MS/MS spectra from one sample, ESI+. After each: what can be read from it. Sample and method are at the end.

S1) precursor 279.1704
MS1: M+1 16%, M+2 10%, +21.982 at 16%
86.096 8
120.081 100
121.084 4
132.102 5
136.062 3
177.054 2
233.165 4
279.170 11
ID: Neutral formula C15H22N2O3 ([M+H]+); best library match H-Phe-Leu-OH, SMILES CC(C)CC(NC(=O)C(N)Cc1ccccc1)C(=O)O. The spectrum does not separate it from Phenylalanylisoleucine (CCC(C)C(NC(=O)C(N)Cc1ccccc1)C(=O)O). Belongs to Carboxylic acids and derivatives. It comes off at 2.4 min. Energy setting: 30.
Assigned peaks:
- 86.096: C5H12N+
- 120.081: C8H10N+
- 132.102: C6H14NO2+
- 233.165: C14H21N2O+
- 279.170: C15H23N2O3+ precursor

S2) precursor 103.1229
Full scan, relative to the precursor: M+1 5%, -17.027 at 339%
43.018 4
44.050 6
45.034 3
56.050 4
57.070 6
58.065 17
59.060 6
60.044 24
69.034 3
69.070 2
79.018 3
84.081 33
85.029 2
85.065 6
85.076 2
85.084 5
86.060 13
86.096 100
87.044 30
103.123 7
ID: [M+H]+ of C5H14N2: Cadaverine, NCCCCCN. Class: Organonitrogen compounds. (p = 0.91). It comes off at 2.3 min. Energy setting: 30.
Chance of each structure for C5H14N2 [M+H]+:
- Cadaverine, NCCCCCN, p=0.91
- not listed, p=0.09
Assigned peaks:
- 44.050: C2H6N+
- 57.070: C4H9+
- 58.065: C3H8N+
- 59.060: C2H7N2+
- 86.096: C5H12N+
- 103.123: C5H15N2+ precursor

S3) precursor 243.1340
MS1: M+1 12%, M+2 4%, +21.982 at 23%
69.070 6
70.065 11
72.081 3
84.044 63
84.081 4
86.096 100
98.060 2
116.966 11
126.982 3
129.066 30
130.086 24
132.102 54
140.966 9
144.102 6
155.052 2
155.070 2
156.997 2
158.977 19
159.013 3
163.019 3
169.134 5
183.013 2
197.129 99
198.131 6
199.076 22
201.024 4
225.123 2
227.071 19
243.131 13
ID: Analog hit: Pyroglutamylvaline | CC(C)C(NC(=O)C1CCC(=O)N1)C(=O)O | [M+H]+ | delta +14.0157 | +CH2. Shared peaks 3, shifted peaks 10. That gives C11H18N2O4 ([M+H]+). The formula is firmer than the structure. It comes off at 2.3 min. Energy setting: 30.
Assigned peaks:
- 69.070: C5H9+
- 70.065: C4H8N+
- 72.081: C4H10N+
- 84.044: C4H6NO+
- 84.081: C5H10N+
- 86.096: C5H12N+
- 98.060: C5H8NO+
- 129.066: C5H9N2O2+
- 130.086: C6H12NO2+
- 132.102: C6H14NO2+
- 169.134: C9H17N2O+
- 197.129: C10H17N2O2+
- 225.123: C11H17N2O3+

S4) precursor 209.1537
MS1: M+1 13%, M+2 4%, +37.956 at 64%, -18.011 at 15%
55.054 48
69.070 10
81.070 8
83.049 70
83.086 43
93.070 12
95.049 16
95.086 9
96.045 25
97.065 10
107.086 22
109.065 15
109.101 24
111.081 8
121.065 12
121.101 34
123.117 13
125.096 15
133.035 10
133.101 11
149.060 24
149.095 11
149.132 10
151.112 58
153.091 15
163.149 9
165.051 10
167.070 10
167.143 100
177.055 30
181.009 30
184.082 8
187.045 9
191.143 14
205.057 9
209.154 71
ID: Composition C13H21O2+; not identified further. (p = 1.00). It comes off at 2.4 min. Energy setting: 30.
Assigned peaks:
- 55.054: C4H7+
- 69.070: C5H9+
- 81.070: C6H9+
- 83.049: C5H7O+
- 83.086: C6H11+
- 93.070: C7H9+
- 95.049: C6H7O+
- 95.086: C7H11+
- 97.065: C6H9O+
- 107.086: C8H11+
- 109.065: C7H9O+
- 109.101: C8H13+
- 111.081: C7H11O+
- 121.065: C8H9O+
- 121.101: C9H13+
- 123.117: C9H15+
- 125.096: C8H13O+
- 133.101: C10H13+
- 149.095: C10H13O+
- 149.132: C11H17+
- 151.112: C10H15O+
- 153.091: C9H13O2+
- 163.149: C12H19+
- 167.143: C11H19O+
- 191.143: C13H19O+
- 209.154: C13H21O2+ precursor

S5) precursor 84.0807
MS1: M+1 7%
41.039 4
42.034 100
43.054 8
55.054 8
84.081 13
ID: Composition C5H10N+; not identified further. Class: Organonitrogen compounds. Possibly formed in the source. (p = 0.99). It comes off at 2.4 min. Energy setting: 30.
Assigned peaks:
- 42.034: C2H4N+
- 43.054: C3H7+
- 55.054: C4H7+
- 84.081: C5H10N+ precursor

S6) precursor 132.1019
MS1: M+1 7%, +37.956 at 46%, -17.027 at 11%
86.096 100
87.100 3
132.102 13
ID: Composition C6H14NO2+; not identified further. Class: Carboxylic acids and derivatives. (p = 1.00). It comes off at 2.4 min. Energy setting: 30.
Assigned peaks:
- 86.096: C5H12N+
- 132.102: C6H14NO2+ precursor

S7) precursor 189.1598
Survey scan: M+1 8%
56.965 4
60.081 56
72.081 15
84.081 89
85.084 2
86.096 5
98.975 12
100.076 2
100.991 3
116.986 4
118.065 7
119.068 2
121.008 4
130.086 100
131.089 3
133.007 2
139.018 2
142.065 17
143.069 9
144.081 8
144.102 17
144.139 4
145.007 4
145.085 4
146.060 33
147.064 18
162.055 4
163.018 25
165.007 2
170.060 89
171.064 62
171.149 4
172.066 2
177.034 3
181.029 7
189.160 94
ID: Composition C9H21N2O2+; not identified further. Class: Carboxylic acids and derivatives. (p = 0.98). It comes off at 2.3 min. Energy setting: 30.
Assigned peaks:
- 60.081: C3H10N+
- 72.081: C4H10N+
- 84.081: C5H10N+
- 86.096: C5H12N+
- 130.086: C6H12NO2+
- 144.102: C7H14NO2+
- 144.139: C8H18NO+
- 189.160: C9H21N2O2+ precursor

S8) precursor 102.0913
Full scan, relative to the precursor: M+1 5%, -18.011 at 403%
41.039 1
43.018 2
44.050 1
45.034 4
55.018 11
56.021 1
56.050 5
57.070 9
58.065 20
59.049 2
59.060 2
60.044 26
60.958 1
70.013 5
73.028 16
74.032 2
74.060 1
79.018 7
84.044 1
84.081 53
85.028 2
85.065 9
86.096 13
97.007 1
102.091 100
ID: Composition C5H12NO+; not identified further. (p = 0.98). It comes off at 2.3 min. Energy setting: 30.
Assigned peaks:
- 45.034: C2H5O+
- 55.018: C3H3O+
- 56.050: C3H6N+
- 57.070: C4H9+
- 58.065: C3H8N+
- 60.044: C2H6NO+
- 84.081: C5H10N+
- 85.065: C5H9O+
- 102.091: C5H12NO+ precursor

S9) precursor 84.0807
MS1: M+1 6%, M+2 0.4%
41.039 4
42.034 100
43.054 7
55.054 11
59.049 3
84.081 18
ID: Composition C5H10N+; not identified further. Class: Organonitrogen compounds. (p = 0.99). It comes off at 2.3 min. Energy setting: 30.
Assigned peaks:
- 42.034: C2H4N+
- 43.054: C3H7+
- 55.054: C4H7+
- 84.081: C5H10N+ precursor

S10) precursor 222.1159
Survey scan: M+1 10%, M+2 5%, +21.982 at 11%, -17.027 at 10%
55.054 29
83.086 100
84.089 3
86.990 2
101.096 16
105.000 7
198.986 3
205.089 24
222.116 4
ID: Composition C9H20NO3S+; not identified further. (p = 0.99). It comes off at 2.2 min. Energy setting: 30.
Assigned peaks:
- 55.054: C4H7+
- 83.086: C6H11+
- 101.096: C6H13O+
- 105.000: C3H5O2S+
- 205.089: C9H17O3S+
- 222.116: C9H20NO3S+ precursor

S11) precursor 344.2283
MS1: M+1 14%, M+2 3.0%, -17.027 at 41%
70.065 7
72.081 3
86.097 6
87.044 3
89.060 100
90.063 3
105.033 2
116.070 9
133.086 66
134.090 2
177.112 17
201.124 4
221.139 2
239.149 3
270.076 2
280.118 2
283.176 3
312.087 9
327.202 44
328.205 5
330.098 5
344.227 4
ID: [M+NH4]+ of C14H30O8: heptaethylene glycol, OCCOCCOCCOCCOCCOCCOCCO. Class: Organooxygen compounds. (p = 0.94). It comes off at 2.4 min. Energy setting: 30.
Chance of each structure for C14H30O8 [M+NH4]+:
- heptaethylene glycol, OCCOCCOCCOCCOCCOCCOCCO, p=0.94
- not listed, p=0.06
Assigned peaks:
- 89.060: C4H9O2+ (*CCOCCO)
- 133.086: C6H13O3+ (*CCOCCOCCO)
- 177.112: C8H17O4+ (*CCOCCOCCOCCO)
- 327.202: C14H31O8+
- 344.227: C14H34NO8+ precursor

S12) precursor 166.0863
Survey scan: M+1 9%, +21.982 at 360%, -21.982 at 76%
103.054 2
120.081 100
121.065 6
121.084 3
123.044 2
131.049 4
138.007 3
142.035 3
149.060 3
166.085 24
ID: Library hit: Phenylalanine; C9H11NO2; [M+H]+; NC(Cc1ccccc1)C(=O)O. (Organic acids and derivatives > Carboxylic acids and derivatives). It comes off at 2.3 min. Energy setting: 30.
Assigned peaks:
- 103.054: C8H7+
- 120.081: C8H10N+
- 131.049: C9H7O+
- 149.060: C9H9O2+
- 166.085: C9H12NO2+ precursor

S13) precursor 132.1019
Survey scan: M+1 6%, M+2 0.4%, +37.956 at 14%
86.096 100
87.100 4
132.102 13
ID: Composition C6H14NO2+; not identified further. Class: Carboxylic acids and derivatives. (p = 1.00). It comes off at 2.3 min. Energy setting: 30.
Assigned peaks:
- 86.096: C5H12N+
- 132.102: C6H14NO2+ precursor

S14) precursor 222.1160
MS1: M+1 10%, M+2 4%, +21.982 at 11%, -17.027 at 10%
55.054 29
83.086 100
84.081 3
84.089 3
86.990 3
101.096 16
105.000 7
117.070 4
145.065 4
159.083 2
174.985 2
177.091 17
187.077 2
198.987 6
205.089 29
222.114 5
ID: Composition C9H20NO3S+; not identified further. (p = 0.99). It comes off at 2.3 min. Energy setting: 30.
Assigned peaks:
- 55.054: C4H7+
- 83.086: C6H11+
- 101.096: C6H13O+
- 105.000: C3H5O2S+
- 117.070: C9H9+
- 205.089: C9H17O3S+
- 222.114: C9H20NO3S+ precursor

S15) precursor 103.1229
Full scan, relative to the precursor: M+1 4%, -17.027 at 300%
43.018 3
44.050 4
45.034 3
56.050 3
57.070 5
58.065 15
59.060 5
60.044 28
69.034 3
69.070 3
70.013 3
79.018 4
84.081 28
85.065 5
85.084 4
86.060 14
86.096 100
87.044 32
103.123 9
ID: [M+H]+ of C5H14N2: Cadaverine, NCCCCCN. Class: Organonitrogen compounds. (p = 0.91). It comes off at 2.4 min. Energy setting: 30.
Chance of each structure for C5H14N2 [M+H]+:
- Cadaverine, NCCCCCN, p=0.91
- not listed, p=0.09
Assigned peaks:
- 44.050: C2H6N+
- 57.070: C4H9+
- 58.065: C3H8N+
- 59.060: C2H7N2+
- 86.096: C5H12N+
- 103.123: C5H15N2+ precursor

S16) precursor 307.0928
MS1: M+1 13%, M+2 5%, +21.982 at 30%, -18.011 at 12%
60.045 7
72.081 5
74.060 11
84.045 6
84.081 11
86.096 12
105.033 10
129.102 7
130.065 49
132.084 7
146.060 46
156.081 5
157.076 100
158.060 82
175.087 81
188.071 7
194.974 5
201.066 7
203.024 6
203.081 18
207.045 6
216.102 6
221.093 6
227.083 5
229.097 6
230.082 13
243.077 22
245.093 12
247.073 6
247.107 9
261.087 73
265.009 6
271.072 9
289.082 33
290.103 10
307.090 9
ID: Ion C14H15N2O6+, likely [M+H]+ of C14H14N2O6; structure open. (p = 0.94). It comes off at 2.4 min. Energy setting: 30.
Assigned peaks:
- 60.045: C2H6NO+
- 72.081: C4H10N+
- 74.060: C3H8NO+
- 84.045: C4H6NO+
- 84.081: C5H10N+
- 105.033: C7H5O+
- 130.065: C9H8N+
- 146.060: C9H8NO+
- 156.081: C11H10N+
- 157.076: C10H9N2+
- 158.060: C10H8NO+
- 175.087: C10H11N2O+
- 188.071: C11H10NO2+
- 201.066: C11H9N2O2+
- 203.081: C11H11N2O2+
- 216.102: C13H14NO2+
- 221.093: C11H13N2O3+
- 229.097: C13H13N2O2+
- 230.082: C13H12NO3+
- 243.077: C13H11N2O3+
- 245.093: C13H13N2O3+
- 261.087: C13H13N2O4+
- 271.072: C14H11N2O4+
- 289.082: C14H13N2O5+
- 307.090: C14H15N2O6+ precursor

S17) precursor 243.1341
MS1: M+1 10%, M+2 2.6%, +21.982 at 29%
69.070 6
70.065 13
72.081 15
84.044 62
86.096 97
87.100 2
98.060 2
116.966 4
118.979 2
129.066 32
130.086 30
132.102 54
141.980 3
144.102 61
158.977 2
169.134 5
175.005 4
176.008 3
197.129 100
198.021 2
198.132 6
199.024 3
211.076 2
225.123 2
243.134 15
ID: Level 3: related to the [M+H]+ ion of Pyroglutamylvaline, CC(C)C(NC(=O)C1CCC(=O)N1)C(=O)O, with +CH2 (+14.0157 Da). (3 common, 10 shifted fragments) Likely C11H18N2O4, observed as [M+H]+. Likely change: one more CH2 (methylated form or homolog). The formula is firmer than the structure. It comes off at 2.4 min. Energy setting: 30.
Assigned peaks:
- 69.070: C5H9+
- 70.065: C4H8N+
- 72.081: C4H10N+
- 84.044: C4H6NO+
- 86.096: C5H12N+
- 98.060: C5H8NO+
- 129.066: C5H9N2O2+
- 130.086: C6H12NO2+
- 132.102: C6H14NO2+
- 169.134: C9H17N2O+
- 197.129: C10H17N2O2+
- 225.123: C11H17N2O3+
- 243.134: C11H19N2O4+ precursor

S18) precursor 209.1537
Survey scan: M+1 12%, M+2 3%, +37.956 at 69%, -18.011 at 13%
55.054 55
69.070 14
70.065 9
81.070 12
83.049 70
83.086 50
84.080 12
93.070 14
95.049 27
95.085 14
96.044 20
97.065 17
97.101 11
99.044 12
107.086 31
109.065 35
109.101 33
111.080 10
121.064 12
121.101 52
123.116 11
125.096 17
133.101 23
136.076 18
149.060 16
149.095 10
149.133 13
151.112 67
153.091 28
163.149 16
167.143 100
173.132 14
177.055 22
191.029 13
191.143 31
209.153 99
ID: Level 4: C13H21O2+. It comes off at 2.2 min. Energy setting: 30.
Assigned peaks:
- 55.054: C4H7+
- 69.070: C5H9+
- 81.070: C6H9+
- 83.049: C5H7O+
- 83.086: C6H11+
- 93.070: C7H9+
- 95.049: C6H7O+
- 95.085: C7H11+
- 97.065: C6H9O+
- 97.101: C7H13+
- 99.044: C5H7O2+
- 107.086: C8H11+
- 109.065: C7H9O+
- 109.101: C8H13+
- 111.080: C7H11O+
- 121.064: C8H9O+
- 121.101: C9H13+
- 123.116: C9H15+
- 125.096: C8H13O+
- 133.101: C10H13+
- 149.095: C10H13O+
- 149.133: C11H17+
- 151.112: C10H15O+
- 153.091: C9H13O2+
- 163.149: C12H19+
- 167.143: C11H19O+
- 173.132: C13H17+
- 191.143: C13H19O+
- 209.153: C13H21O2+ precursor

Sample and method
Species: Medicago sativa (alfalfa silage)
Acquired on: Thermo Orbitrap Exploris 120
This injection: material: alfalfa silage; treatment: Lactiplantibacillus plantarum BX62 inoculation; method: positive mode; sample source: BX62 Silage; factor: BX62 inoculation; chromatography: Reversed phase; Phenomenex Kinetex HILIC (50 x 2.1 mm, 2.6 μm)
Title: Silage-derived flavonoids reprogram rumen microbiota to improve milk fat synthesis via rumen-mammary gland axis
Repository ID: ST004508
